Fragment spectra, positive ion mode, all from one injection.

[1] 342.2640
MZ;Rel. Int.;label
85.0286;1.000;C4H5O2+
342.2643;0.353;C19H36NO4+ precursor
60.0813;0.117;C3H10N+
283.1899;0.070;C16H27O4+ (loss of C3H9N)
181.1589;0.040;
163.1482;0.039;
144.1021;0.026;
121.1013;0.022;
107.0856;0.021;
-> Level 3: CAR 12:1 | C19H35NO4 | [M+H]+. Elutes at 5.0 min.

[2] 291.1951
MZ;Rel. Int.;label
291.1956;1.000;C18H27O3+ precursor
273.1845;0.915;C18H25O2+ (loss of H2O)
227.1798;0.775;C17H23+ (loss of CH2O2 + H2O)
245.1896;0.240;C17H25O+ (loss of CH2O2)
107.0858;0.219;C8H11+
161.1327;0.214;C12H17+
119.0857;0.198;C9H11+
133.1013;0.122;C10H13+
255.1751;0.121;C18H23O+ (loss of 2 H2O)
121.1012;0.101;C9H13+
95.0854;0.095;C7H11+
171.1167;0.086;C13H15+
157.1015;0.075;
217.1955;0.073;
147.1169;0.063;C11H15+
149.1317;0.062;C11H17+
107.9286;0.060;
185.1326;0.055;
-> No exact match. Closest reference: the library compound, C=CC1(C)CC(O)C2(CCC3C(C)(C(=O)O)CCCC3(C)C2=O)C1 ([M+H]+ 335.2217), shifted by -44.0262 (-C2H4O). Ion C18H27O3+, neutral C18H26O3. Treat the relationship as a lead only. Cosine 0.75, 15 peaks. Elutes at 5.0 min.

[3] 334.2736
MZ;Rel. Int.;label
334.2740;1.000;C21H36NO2+ precursor
80.0497;0.230;C5H6N+
296.0086;0.023;
240.9918;0.022;
149.8066;0.022;
211.8750;0.022;
274.7148;0.019;
-> The ion is C21H36NO2+. Estimated probability 0.91. Elutes at 5.0 min.

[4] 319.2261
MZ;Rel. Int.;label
273.2216;1.000;C19H29O+ (loss of CH2O2)
255.2104;0.575;C19H27+ (loss of CH2O2 + H2O)
319.2269;0.485;C20H31O3+ precursor
151.1119;0.381;C10H15O+
301.2155;0.138;C20H29O2+ (loss of H2O)
109.1014;0.129;C8H13+
123.1166;0.115;C9H15+
80.0496;0.105;
263.1640;0.104;C16H23O3+ (loss of C4H8)
163.1121;0.093;C11H15O+
149.0966;0.092;C10H13O+
69.0703;0.086;C5H9+
107.0856;0.080;C8H11+
199.1480;0.078;C15H19+
171.1175;0.070;C13H15+
234.1405;0.069;
159.1166;0.065;C12H15+
274.2262;0.057;
-> Ion C20H31O3+, likely [M+H]+ of C20H30O3; structure open. Estimated probability 0.77. Elutes at 5.1 min.
Chance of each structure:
- Isosteviol, CC12CCC3C(CCC4C(C)(C(=O)O)CCCC34C)(CC1=O)C2 as [M+H]+: 0.12
- Steviol, C=C1CC23CCC4C(C)(C(=O)O)CCCC4(C)C2CCC1(O)C3 as [M+H]+: 0.09
- C=C1CCC2C(C)(C(=O)O)CCCC2(C)C1CCC(=CCO)CO as [M+H-H2O]+: 0.07
- CC(C)C1=CC2(O)CCC3C(C)(C)CCCC34C(=O)OC24CC1 as [M+H]+: 0.05
- none of these: 0.67

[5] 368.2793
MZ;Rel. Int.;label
85.0285;1.000;C4H5O2+
368.2821;0.607;C21H38NO4+ precursor
69.0702;0.419;C5H9+
60.0812;0.154;C3H10N+
109.1013;0.151;C8H13+
171.0652;0.135;
97.1012;0.112;C7H13+
95.0855;0.090;C7H11+
144.1018;0.059;C7H14NO2+
189.1646;0.051;C14H21+
149.1330;0.045;
139.1124;0.042;
81.0703;0.042;C6H9+
83.0858;0.041;C6H11+
123.1170;0.038;C9H15+
133.1015;0.036;
125.0965;0.036;
55.0549;0.034;C4H7+
-> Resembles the [M+H]+ spectrum of CAR 18:2 (m/z 424.3421); the precursor differs by -C4H8. Formula C21H37NO4, [M+H]+. Likely change: C4H8 fewer (shorter chain). The link is tentative. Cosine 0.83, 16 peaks. Elutes at 5.1 min.

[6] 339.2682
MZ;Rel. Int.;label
339.2701;1.000;C24H35O+ precursor
321.2577;0.409;C24H33+ (loss of H2O)
161.1327;0.109;C12H17+
159.1173;0.063;C12H15+
95.0856;0.061;C7H11+
316.6585;0.059;
199.1482;0.050;C15H19+
107.0857;0.050;C8H11+
133.1012;0.048;C10H13+
149.1324;0.045;C11H17+
227.1796;0.045;C17H23+
119.0853;0.044;C9H11+
185.1326;0.043;C14H17+
175.1476;0.040;C13H19+
111.0809;0.039;C7H11O+
109.1014;0.039;C8H13+
295.2408;0.039;
81.0700;0.035;C6H9+
-> Ion formula probably C24H35O+. Possibly formed in the source. Estimated probability 0.89. Elutes at 5.1 min.

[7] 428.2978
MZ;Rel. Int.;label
75.0266;1.000;C3H7S+
428.2979;0.339;C27H42NOS+ precursor
337.2522;0.249;C24H33O+ (loss of C3H9NS)
92.0529;0.223;C3H10NS+
209.1326;0.128;C16H17+
213.1640;0.119;C16H21+
319.2427;0.118;C24H31+
174.0950;0.097;C8H16NOS+
227.1434;0.083;C16H19O+
227.1798;0.067;C17H23+
159.1172;0.064;C12H15+
107.0856;0.062;C8H11+
105.0701;0.049;C8H9+
199.1483;0.048;C15H19+
95.0856;0.045;C7H11+
295.2417;0.043;C22H31+
157.1014;0.042;C12H13+
185.1321;0.039;
-> Ion formula probably C27H42NOS+. Estimated probability 0.51. Elutes at 5.1 min.

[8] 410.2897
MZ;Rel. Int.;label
410.2914;1.000;C23H40NO5+ precursor
109.1013;0.335;C8H13+
67.0546;0.307;C5H7+
189.1639;0.301;C14H21+
133.1012;0.224;C10H13+
119.0857;0.216;C9H11+
60.0813;0.177;C3H10N+
85.0286;0.167;C4H5O2+
95.0858;0.125;C7H11+
107.0859;0.121;C8H11+
81.0701;0.118;C6H9+
93.0700;0.112;C7H9+
91.0543;0.107;C7H7+
147.1170;0.091;C11H15+
99.0805;0.086;C6H11O+
71.0859;0.082;C5H11+
144.1024;0.074;C7H14NO2+
123.1171;0.061;C9H15+
-> [M+H]+ of CAR 16:3;O, C23H39NO5 (rule-based lipid annotation). Elutes at 5.2 min.

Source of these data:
Species: Mus musculus
MS platform: Q Exactive
Preparation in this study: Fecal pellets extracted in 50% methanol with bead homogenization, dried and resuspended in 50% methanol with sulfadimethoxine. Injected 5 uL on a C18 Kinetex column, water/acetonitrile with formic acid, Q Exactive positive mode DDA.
Run details: setting: normal light:dark cycle; treatment: heat-killed Mycobacterium vaccae immunization (vs vehicle); method: C18 reverse phase, positive mode, Q Exactive; social defeat: SHC; time: day 62; latitude and longitude as deposited: 40.10 N, 107.25 W; strain: C57BL/6N; material: feces
Title: ONR Primary - Stool
Repository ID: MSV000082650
